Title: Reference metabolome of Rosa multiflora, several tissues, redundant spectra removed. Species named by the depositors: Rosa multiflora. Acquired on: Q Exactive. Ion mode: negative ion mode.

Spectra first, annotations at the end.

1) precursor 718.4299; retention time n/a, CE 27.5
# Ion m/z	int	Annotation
78.9590	19	O3P-
83.0502	9	C5H7O-
140.0117	8	C2H7NO4P-
163.1124	7	C11H15O-
165.1280	5	C11H17O-
209.1181	100	C12H17O3-
210.1215	4
227.1286	28	C12H19O4-
279.2327	62	C18H31O2-
280.2363	6
476.2780	5	C23H43NO7P-
686.4031	16	C35H61NO10P- (loss of CH4O)
718.4306	45	C36H65NO11P- (precursor)
2) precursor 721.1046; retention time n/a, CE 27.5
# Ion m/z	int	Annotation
107.0138	11
113.0246	8	C5H5O3-
123.0088	10
125.0244	68	C6H5O3-
151.0037	7
161.0243	9	C9H5O3-
168.0067	7
169.0141	100	C7H5O5-
283.0458	43	C12H11O8-
285.0401	9	C15H9O6-
391.0677	9	C18H15O10-
435.0564	100	C19H15O12-
436.0597	9
721.1048	10	C34H25O18- (precursor)
3) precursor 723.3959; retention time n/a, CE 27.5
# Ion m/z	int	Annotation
59.0138	31	C2H3O2-
61.9883	15
71.0138	7	C3H3O2-
71.0502	7	C4H7O-
72.9931	21	C2HO3-
75.0088	18	C2H3O3-
101.0245	5	C4H5O3-
161.0245	9	C9H5O3-
385.2755	10	C25H37O3-
457.3320	64	C29H45O4-
458.3348	8
489.3214	21	C29H45O6-
501.3223	100	C30H45O6-
502.3267	12

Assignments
1 (718.4299): Likely formula C36H66NO11P ([M-H]-, ion C36H65NO11P-).
Ranked candidates for C36H66NO11P [M-H]-: CCCCCCCCC=CCCCCCCCC(=O)OCC(COP(=O)(O)OCCN)OC(=O)CCCCCCCC(O)C=CC(=O)OC (in silico) 15% | none of these 85%
2 (721.1046): Likely formula C34H26O18 ([M-H]-, ion C34H25O18-). Confidence 0.95.
3 (723.3959): The ion is C38H59O13-. Confidence 0.96.
